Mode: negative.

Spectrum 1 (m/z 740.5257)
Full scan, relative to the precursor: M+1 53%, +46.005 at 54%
(740.5267 0.423) = C41H75NO8P- (precursor)
(686.3856 0.099)
(307.2650 0.173)
(301.8006 0.442)
(283.2640 0.133) = C18H35O2-
(281.2491 0.989) = C18H33O2-
(279.2325 1.000) = C18H31O2-
(268.1520 0.078)
(253.2168 0.241) = C16H29O2-
(245.1673 0.091)
(179.8508 0.078)
(78.9581 0.231) = O3P-
What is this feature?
C41H75NO8P-; most likely C41H76NO8P as [M-H]-. No structure assigned. Likely class: Glycerophospholipids. RT 332 s. Energy setting: 40.

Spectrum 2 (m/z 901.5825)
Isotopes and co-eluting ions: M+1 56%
(901.5835 1.000) = C48H86O13P- (precursor)
(800.5665 0.118)
(310.0140 0.119)
(305.2479 0.298) = C20H33O2-
(301.7941 0.235)
(297.2804 0.422) = C19H37O2-
(249.0298 0.112)
(241.0116 0.308) = C6H10O8P-
(222.9997 0.111)
(204.1895 0.129)
(152.9950 0.172) = C3H6O5P-
(109.9427 0.110)
(78.9580 0.449)
(68.0484 0.118)
Which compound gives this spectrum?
Lipid: PI 19:0_20:3 (C48H87O13P, [M-H]-). RT 332 s. Energy setting: 40.

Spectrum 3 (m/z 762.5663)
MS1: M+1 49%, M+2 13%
(702.5451 1.000) = C39H77NO7P-
(301.7747 0.195)
(255.2325 0.257) = C16H31O2-
(253.2172 0.725) = C16H29O2-
(227.2017 0.943) = C14H27O2-
(224.2444 0.065)
(142.0929 0.070)
(78.9579 0.291)
Which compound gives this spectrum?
C41H81NO9P-; most likely C40H80NO7P as [M+HCOO]-. No structure assigned. Likely class: Glycerophospholipids. RT 333 s. Energy setting: 40.

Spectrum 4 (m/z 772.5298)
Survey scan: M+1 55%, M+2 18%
(772.5255 0.264) = C45H75NO7P- (precursor)
(631.6387 0.038)
(462.2986 0.226) = C23H45NO6P-
(444.2879 0.062) = C23H43NO5P-
(327.2329 1.000) = C22H31O2-
(303.1118 0.036)
(301.7951 0.167)
(283.2421 0.297) = C21H31-
(229.1957 0.048) = C17H25-
(140.0108 0.083) = C2H7NO4P-
(139.9971 0.038)
(78.9578 0.406)
(59.0127 0.069)
What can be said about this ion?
C45H75NO7P-; most likely C45H76NO7P as [M-H]-. No structure assigned. Likely class: Glycerophospholipids. RT 333 s. Energy setting: 40.

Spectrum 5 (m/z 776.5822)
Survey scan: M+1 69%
(702.5433 0.940) = C39H77NO7P-
(301.7974 0.069)
(284.2679 0.084)
(283.2654 0.221)
(282.2528 0.234)
(281.2486 0.463) = C18H33O2-
(255.2332 0.239) = C16H31O2-
(254.2213 0.084)
(253.2172 0.862) = C16H29O2-
(227.2260 0.062)
(227.2013 1.000) = C14H27O2-
(152.9951 0.128) = C3H6O5P-
(78.9577 0.460)
(59.0125 0.490)
Best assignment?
Lipid PC O-32:1 (C40H80NO7P, [M+CH3COO]-); chains and positions are not fixed. RT 333 s. Energy setting: 40.

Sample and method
Sample origin: Homo sapiens
Acquired on: Thermo Q Exactive HF hybrid Orbitrap
This injection: strain: A549; material: A549 cells; treatment: mock infection (DMEM only); time: 4 days
Data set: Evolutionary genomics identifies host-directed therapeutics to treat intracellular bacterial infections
